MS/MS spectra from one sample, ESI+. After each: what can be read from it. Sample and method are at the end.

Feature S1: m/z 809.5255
288.132/13  351.232/42 [C24H31O2+]  352.234/21  369.244/95 [C24H33O3+]  370.248/53  371.254/11 [C24H35O3+]  387.252/100 [C24H35O4+]  388.260/64  405.266/66 [C24H37O5+]  406.268/29  479.230/11 [C25H35O9+]  497.241/29 [C25H37O10+]  781.389/13  794.383/42
Result: The ion is C48H73O10+. Likely class: Steroids and steroid derivatives. Eluted at 14.7 min.

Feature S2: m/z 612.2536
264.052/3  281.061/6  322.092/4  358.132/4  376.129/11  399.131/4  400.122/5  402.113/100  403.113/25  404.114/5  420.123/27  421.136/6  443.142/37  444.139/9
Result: Not annotated. Eluted at 8.3 min.

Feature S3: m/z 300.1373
121.059/2  123.053/3  195.108/1  255.114/55 [C15H15N2O2+ loss of CH3NO]  256.118/12  257.125/2  270.129/3  282.125/4 [C16H16N3O2+ loss of H2O]  283.110/67 [C16H15N2O3+ loss of NH3]  284.117/15  300.136/100 [precursor]
Result: Likely formula C16H17N3O3 ([M+H]+, ion C16H18N3O3+). Eluted at 6.3 min.

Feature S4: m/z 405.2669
105.071/8 [C8H9+]  119.091/5  305.228/6 [C23H29+ loss of CH8O5]  323.236/22 [C23H31O+ loss of CH6O4]  333.227/9  351.235/54 [C24H31O2+ loss of 3 H2O]  352.240/13  353.245/19  369.244/100 [C24H33O3+ loss of 2 H2O]  370.250/27  371.258/18  387.254/18 [C24H35O4+ loss of H2O]  388.270/6  389.266/6
Result: Likely formula C24H36O5 ([M+H]+, ion C24H37O5+). Eluted at 15.3 min.

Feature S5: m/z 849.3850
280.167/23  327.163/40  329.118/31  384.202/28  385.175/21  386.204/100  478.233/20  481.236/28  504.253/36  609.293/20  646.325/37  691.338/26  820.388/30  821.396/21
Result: Unknown. Eluted at 18.0 min.

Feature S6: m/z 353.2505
95.084/4 [C7H11+]  128.064/5  143.087/6 [C11H11+]  271.172/46 [C18H23O2+ loss of C6H10]  272.172/6  285.186/10 [C19H25O2+ loss of C5H8]  297.187/20 [C20H25O2+ loss of C4H8]  298.190/7  311.202/10 [C21H27O2+ loss of C3H6]  317.228/33 [C24H29+ loss of 2 H2O]  318.233/8  335.238/55 [C24H31O+ loss of H2O]  336.246/12  353.251/100 [precursor]
Result: The ion is C24H33O2+. May be an in-source fragment. Eluted at 15.0 min.

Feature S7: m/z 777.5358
97.063/6  109.067/8  335.241/6  336.242/2  353.251/11  354.253/4  371.261/16 [C24H35O3+]  372.263/5  389.273/100 [C24H37O4+]  390.275/46  391.277/8
Result: Best ion formula, uncertain: C48H73O8+. Eluted at 17.8 min.

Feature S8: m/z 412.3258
98.097/6 [C6H12N+]  393.198/1  394.148/1  396.292/1 [C26H38NO2+ loss of CH4]  397.308/1  410.298/2  412.325/100 [precursor]
Result: The ion is C27H42NO2+. Eluted at 10.0 min.

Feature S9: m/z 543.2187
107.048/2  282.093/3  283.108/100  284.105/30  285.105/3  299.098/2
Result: The ion is C28H32N4NaO6+. Eluted at 5.5 min.
Possible structures for C14H16N2O3 [2M+Na]+ (probability): cyclo(tyrosyl-prolyl), O=C1NC(Cc2ccc(O)cc2)C(=O)N2CCCC12, p=0.30; other, p=0.70

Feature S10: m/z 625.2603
121.066/8 [C8H9O+]  265.083/6  282.086/8  291.066/6 [C18H11O4+]  297.110/3  323.090/14  324.090/3  364.124/6  460.179/28 [C27H26NO6+ loss of C9H11NO2]  461.184/10  488.176/100 [C28H26NO7+ loss of C8H11NO]  489.176/29  490.181/6  625.259/5 [precursor]
Result: Likely formula C36H36N2O8 ([M+H]+, ion C36H37N2O8+). Eluted at 12.2 min.
Possible structures for C36H36N2O8 [M+H]+ (probability): Cannabisin D, COc1cc(C2c3cc(O)c(OC)cc3C=C(C(=O)NCCc3ccc(O)cc3)C2C(=O)NCCc2ccc(O)cc2)ccc1O, p=0.11; COc1cc(C2c3cc(O)c(OC)cc3C(=CC(=O)NCCc3ccc(O)cc3)C2C(=O)NCCc2ccc(O)cc2)ccc1O, p=0.05; Grossamide or its isomer, COc1cc(C2Oc3c(OC)cc(C=CC(=O)NCCc4ccc(O)cc4)cc3C2C(=O)NCCc2ccc(O)cc2)ccc1O, p=0.03; COc1cc(C=C(C(=O)NCCc2ccc(O)cc2)C(=Cc2ccc(O)c(OC)c2)C(=O)NCCc2ccc(O)cc2)ccc1O, p=0.03; other, p=0.78

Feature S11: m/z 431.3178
109.100/6 [C8H13+]  267.172/13  319.237/6  337.257/15 [C24H33O+ loss of C3H10O3]  338.257/6  339.185/5  377.289/27  395.297/100 [C27H39O2+ loss of 2 H2O]  396.300/27  413.307/89 [C27H41O3+ loss of H2O]  414.309/33  415.305/6  429.258/13  431.314/61 [precursor]
Result: The ion is C27H43O4+. Eluted at 17.3 min.

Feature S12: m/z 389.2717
97.063/24  105.071/12 [C8H9+]  107.085/7 [C8H11+]  119.085/4 [C9H11+]  275.201/4 [C18H27O2+ loss of C6H10O2]  313.216/4 [C21H29O2+ loss of C3H8O2]  335.240/30 [C24H31O+ loss of 3 H2O]  336.239/7  353.250/60 [C24H33O2+ loss of 2 H2O]  354.253/15  355.258/4  371.260/47 [C24H35O3+ loss of H2O]  372.264/10  389.272/100 [precursor]
Result: The ion is C24H37O4+. Eluted at 17.7 min.

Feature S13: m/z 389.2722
105.070/11 [C8H9+]  119.087/6 [C9H11+]  271.171/10 [C18H23O2+ loss of C6H14O2]  297.184/5  311.205/6  317.228/15 [C24H29+ loss of H8O4]  325.255/5 [C23H33O+ loss of CH2O2 + H2O]  335.240/55 [C24H31O+ loss of 3 H2O]  336.244/15  353.251/100 [C24H33O2+ loss of 2 H2O]  354.254/25  371.261/42 [C24H35O3+ loss of H2O]  372.265/12  389.270/16 [precursor]
Result: The ion is C24H37O4+. Likely class: Steroids and steroid derivatives. Eluted at 15.0 min.
Possible structures (probability): 7-Ketodeoxycholic acid, CC(CCC(=O)O)C1CCC2C3C(=O)CC4CC(O)CCC4(C)C3CC(O)C12C as [M+H-H2O]+, p=0.30; 9(11),(5beta)-Cholenic acid-3alpha-ol-12-one, CC(CCC(=O)O)C1CCC2C3CCC4CC(O)CCC4(C)C3=CC(=O)C12C as [M+H]+, p=0.07; other, p=0.63

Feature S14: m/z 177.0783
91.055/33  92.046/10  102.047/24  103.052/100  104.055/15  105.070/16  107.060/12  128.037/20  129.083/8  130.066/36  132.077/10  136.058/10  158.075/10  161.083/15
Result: No confident match or formula. Eluted at 5.7 min.

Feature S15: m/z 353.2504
105.070/8 [C8H9+]  128.068/4  253.160/5 [C18H21O+ loss of C6H12O]  271.172/34 [C18H23O2+ loss of C6H10]  272.171/5  279.173/9 [C20H23O+ loss of C4H10O]  285.187/9 [C19H25O2+ loss of C5H8]  297.183/19 [C20H25O2+ loss of C4H8]  311.193/12  317.228/8 [C24H29+ loss of 2 H2O]  335.239/65 [C24H31O+ loss of H2O]  336.237/17  337.250/4  353.248/100 [precursor]
Result: The ion is C24H33O2+. May be an in-source fragment. Eluted at 17.1 min.

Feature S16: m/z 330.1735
115.054/2  266.156/10 [C18H20NO+ loss of CH2O2 + H2O]  267.152/2  294.147/16 [C19H20NO2+ loss of 2 H2O]  295.157/3  312.161/100 [C19H22NO3+ loss of H2O]  313.164/23  314.166/4  330.172/57 [precursor]
Result: Likely formula C19H23NO4 ([M+H]+, ion C19H24NO4+). Eluted at 15.3 min.
Possible structures for C19H23NO4 [M+H]+ (probability): CC1(O)CCC2C(c3c(c4ccccc4[nH]c3=O)OC2(C)C)C1O (in silico), p=0.16; other, p=0.84

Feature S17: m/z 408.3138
100.074/4 [C5H10NO+]  105.068/7  107.085/4 [C8H11+]  119.089/3  319.245/16 [C24H31+ loss of H11NO4]  320.251/4  337.255/53 [C24H33O+ loss of H9NO3]  338.258/11  353.248/8  354.281/100 [C24H36NO+ loss of 3 H2O]  355.281/25 [C21H39O4+ loss of C3H3N]  371.264/3  372.291/16 [C24H38NO2+ loss of 2 H2O]  373.288/3
Result: Likely formula C24H41NO4 ([M+H]+, ion C24H42NO4+). Eluted at 14.4 min.
Possible structures for C24H41NO4 [M+H]+ (probability): CC(CCC(N)=O)C1CCC2C3C(O)CC4CC(O)CCC4(C)C3CC(O)C12C, p=0.17; CC(CCC(N)=O)C1CCC2C3C(O)C(O)C4CC(O)CCC4(C)C3CCC12C (in silico), p=0.03; other, p=0.80

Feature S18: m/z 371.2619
105.070/21 [C8H9+]  107.086/11 [C8H11+]  119.086/17 [C9H11+]  133.102/8 [C10H13+]  271.174/7  293.196/7  317.228/10 [C24H29+ loss of 3 H2O]  335.239/95 [C24H31O+ loss of 2 H2O]  336.244/23  337.251/9  353.251/100 [C24H33O2+ loss of H2O]  354.254/28  355.265/80  371.262/38 [precursor]
Result: The ion is C24H35O3+. Eluted at 17.1 min.

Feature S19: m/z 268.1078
94.040/11 [C4H4N3+ loss of C6H10N2O4]  107.062/4  109.053/3  110.045/4  119.036/32 [C5H3N4+ loss of C5H11NO4]  120.039/4  122.074/7  135.064/2  136.063/100  137.049/24  155.091/3  268.107/7 [precursor]
Result: Likely formula C10H13N5O4 ([M+H]+, ion C10H14N5O4+). Likely class: Purine nucleosides. Eluted at 2.1 min.
Possible structures for C10H13N5O4 [M+H]+ (probability): Adenosine, Nc1ncnc2c1ncn2C1OC(CO)C(O)C1O, p=0.30; Nc1ncnc2c1ncn2C(CO)OC(C=O)CO, p=0.05; 4-(6-aminopurin-9-yl)-2-(hydroxymethyl)oxolane-3,4-diol, Nc1ncnc2c1ncn2C1(O)COC(CO)C1O, p=0.05; 2-(hydroxymethyl)-5-(2-imino-1H-purin-9-yl)oxolane-3,4-diol, N=c1nc2c(c[nH]1)ncn2C1OC(CO)C(O)C1O, p=0.03; other, p=0.57

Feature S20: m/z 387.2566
105.069/12 [C8H9+]  293.202/6  299.193/7  309.213/10  323.240/8 [C23H31O+ loss of CH2O2 + H2O]  333.219/21 [C24H29O+ loss of 3 H2O]  334.222/6  335.236/28  351.234/78 [C24H31O2+ loss of 2 H2O]  352.235/18  353.249/80  369.244/100 [C24H33O3+ loss of H2O]  370.253/31  371.258/59
Result: The ion is C24H35O4+. Eluted at 16.0 min.
Possible structures for C24H34O4 [M+H]+ (probability): 3,12-Dioxo-5beta-chol-14-en-24-oic Acid, CC(CCC(=O)O)C1CC=C2C3CCC4CC(=O)CCC4(C)C3CC(=O)C21C, p=0.12; other, p=0.88

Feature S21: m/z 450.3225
105.068/9 [C8H9+]  287.130/3  289.145/10  321.254/6 [C24H33+ loss of C2H11NO5]  339.270/21 [C24H35O+ loss of C2H9NO4]  340.274/5  371.271/4  412.282/10  413.286/5  414.303/100 [C26H40NO3+ loss of 2 H2O]  415.303/25  430.298/15  431.294/6  432.286/4
Result: [M+H]+ of C26H43NO5: Glycoursodeoxycholic acid, CC(CCC(=O)NCC(=O)O)C1CCC2C3C(O)CC4CC(O)CCC4(C)C3CCC12C, or an isomer much like it. Likely class: Steroids and steroid derivatives. Eluted at 17.4 min.
Possible structures for C26H43NO5 [M+H]+ (probability): glycodeoxycholic acid, CC(CCC(=O)NCC(=O)O)C1CCC2C3CCC4CC(O)CCC4(C)C3CC(O)C12C, p=0.30; Glycoursodeoxycholic acid, CC(CCC(=O)NCC(=O)O)C1CCC2C3C(O)CC4CC(O)CCC4(C)C3CCC12C, p=0.05; other, p=0.65

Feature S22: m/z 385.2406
105.070/21 [C8H9+]  107.087/11 [C8H11+]  119.085/13 [C9H11+]  121.066/45 [C8H9O+]  135.084/10  321.222/53 [C23H29O+ loss of CH2O2 + H2O]  322.231/11  331.209/30 [C24H27O+ loss of 3 H2O]  339.231/12 [C23H31O2+ loss of CH2O2]  349.218/60 [C24H29O2+ loss of 2 H2O]  350.222/18  367.230/100 [C24H31O3+ loss of H2O]  368.233/25  385.242/8 [precursor]
Result: The ion is C24H33O4+. Eluted at 16.2 min.
Possible structures for C24H32O4 [M+H]+ (probability): CC(CCC(=O)O)C1CCC2C3CCC4=CC(=O)C=CC4(C)C3CC(=O)C12C, p=0.21; other, p=0.79

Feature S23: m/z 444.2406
266.146/1  300.162/2 [C18H22NO3+ loss of C7H12O3]  311.153/2  351.084/1  362.214/8 [C24H28NO2+ loss of CH6O4]  363.219/2  380.223/15 [C24H30NO3+ loss of CH2O2 + H2O]  381.229/3  390.216/1  408.236/1  426.231/23 [C25H32NO5+ loss of H2O]  427.232/7  428.239/1  444.243/100 [precursor]
Result: Level 4: C25H34NO6+. Eluted at 15.4 min.

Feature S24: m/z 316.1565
115.053/4 [C9H7+]  252.141/5 [C17H18NO+ loss of CH2O2 + H2O]  280.133/14 [C18H18NO2+ loss of 2 H2O]  298.147/100 [C18H20NO3+ loss of H2O]  299.147/16  300.145/3  314.073/3  316.155/53 [precursor]
Result: Likely formula C18H21NO4 ([M+H]+, ion C18H22NO4+). Eluted at 13.6 min.
Possible structures for C18H21NO4 [M+H]+ (probability): Codeine-N-oxide, COc1ccc2c3c1OC1C(O)C=CC4C(C2)[N+](C)([O-])CCC341, p=0.27; Cc1ccc2c3c1OC1C(=O)CCC4(O)C(C2)[N+](C)([O-])CCC314, p=0.17; other, p=0.56

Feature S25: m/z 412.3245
98.095/9 [C6H12N+]  99.103/1  133.099/1  380.300/2  381.294/1  396.303/1  397.299/1  410.303/1  412.326/100 [precursor]
Result: The ion is C27H42NO2+. Eluted at 11.2 min.

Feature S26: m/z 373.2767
91.052/6  95.083/4  105.071/17 [C8H9+]  107.087/11 [C8H11+]  117.069/3  119.084/7  133.099/3  261.193/6  319.235/4  337.251/9 [C24H33O+ loss of 2 H2O]  355.266/100 [C24H35O2+ loss of H2O]  356.268/25  357.262/3  373.279/66 [precursor]
Result: The ion is C24H37O3+. Eluted at 16.4 min.

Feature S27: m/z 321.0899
247.088/8 [C16H11N2O+ loss of C2H2O3]  257.071/2  267.196/3  275.085/5 [C17H11N2O2+ loss of CH2O2]  303.079/100 [C18H11N2O3+ loss of H2O]  304.082/25  305.081/3  321.090/58 [precursor]
Result: Likely formula C18H12N2O4 ([M+H]+, ion C18H13N2O4+). Eluted at 14.1 min.

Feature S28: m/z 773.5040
95.083/7  121.067/30 [C8H9O+]  147.084/39  148.087/5  173.103/10  333.224/12  351.234/26  352.237/9  369.246/81  370.249/29  371.252/5  387.257/100 [C24H35O4+]  388.259/40  389.261/7
Result: The ion is C48H69O8+. Eluted at 16.9 min.

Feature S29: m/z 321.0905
257.070/1 [C17H9N2O+ loss of CH2O2 + H2O]  258.078/5  259.087/6 [C17H11N2O+ loss of CH2O3]  260.082/1  277.098/6 [C17H13N2O2+ loss of CO2]  278.102/2  284.065/1  285.061/1  302.137/1  303.080/12 [C18H11N2O3+ loss of H2O]  304.080/4  319.181/1  321.090/100 [precursor]
Result: Likely formula C18H12N2O4 ([M+H]+, ion C18H13N2O4+). Eluted at 10.4 min.

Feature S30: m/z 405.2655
305.217/8  309.200/7  323.238/17 [C23H31O+ loss of CH6O4]  333.221/14 [C24H29O+ loss of H8O4]  341.250/13 [C23H33O2+ loss of CH2O2 + H2O]  351.234/72 [C24H31O2+ loss of 3 H2O]  352.240/16  353.240/10  367.230/9  369.246/100 [C24H33O3+ loss of 2 H2O]  370.251/19  371.257/10  387.256/31 [C24H35O4+ loss of H2O]  388.262/7
Result: The ion is C24H37O5+. Eluted at 14.0 min.

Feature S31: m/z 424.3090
105.067/6  335.233/5 [C24H31O+ loss of H11NO4]  351.237/20  352.248/6 [C20H34NO4+ loss of C4H8O]  353.251/73 [C24H33O2+ loss of H9NO3]  354.255/20  355.251/4 [C20H35O5+ loss of C4H7N]  369.244/47  370.253/14  371.256/100 [C24H35O3+ loss of 2 H2O + NH3]  372.257/16  387.257/21  388.263/10  389.270/20 [C24H37O4+ loss of H2O + NH3]
Result: Likely formula C24H38O5 ([M+NH4]+, ion C24H42NO5+). Eluted at 15.9 min.
Possible structures for C24H38O5 [M+NH4]+ (probability): 7-Ketodeoxycholic acid, CC(CCC(=O)O)C1CCC2C3C(=O)CC4CC(O)CCC4(C)C3CC(O)C12C, p=0.30; 3-alpha-7-beta-12-keto, CC(CCC(=O)O)C1CCC2C3C(O)CC4CC(O)CCC4(C)C3CC(=O)C12C, p=0.17; 3beta,7alpha,12alpha-Trihydroxychol-5-en-24-oic Acid, CC(CCC(=O)O)C1CCC2C3C(O)C=C4CC(O)CCC4(C)C3CC(O)C12C, p=0.10; 3-Dehydrocholic acid, CC(CCC(=O)O)C1CCC2C3C(O)CC4CC(=O)CCC4(C)C3CC(O)C12C, p=0.03; other, p=0.40

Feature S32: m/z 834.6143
355.266/56 [C24H35O2+]  356.265/30  373.274/100 [C24H37O3+]  374.278/73  375.291/9 [C24H39O3+]  391.282/14 [C24H39O4+]  426.324/59 [C24H44NO5+]  427.294/38  428.265/16 [C22H38NO7+]  431.275/9 [C33H35+]  800.584/9  817.586/16 [C48H81O10+ loss of NH3]  818.587/28 [C47H80NO10+ loss of CH4]  819.591/9
Result: The ion is C48H84NO10+. Likely class: Steroids and steroid derivatives. Eluted at 16.4 min.

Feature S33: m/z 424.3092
95.086/10 [C7H11+]  335.244/20  351.229/28  353.254/70  354.257/28  355.265/85  356.272/11  369.245/28  370.243/14  371.259/100 [C24H35O3+ loss of 2 H2O + NH3]  372.273/14 [C20H38NO5+ loss of C4H4]  373.278/32  374.290/10 [C20H40NO5+ loss of C4H2]  422.259/10
Result: The ion is C24H42NO5+. Eluted at 13.7 min.

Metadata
Species: Micromonospora aurantiaca
Instrument: micrOTOF-Q II
Preparation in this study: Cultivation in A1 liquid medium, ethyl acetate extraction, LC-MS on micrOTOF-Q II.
Study design: Marine bacterial isolates were grown in A1 liquid medium and extracted with ethyl acetate for molecular networking. The runs cover different isolates plus a medium control.
Medium: A1 liquid medium
Extract: ethyl acetate
Material: culture extract
Dataset: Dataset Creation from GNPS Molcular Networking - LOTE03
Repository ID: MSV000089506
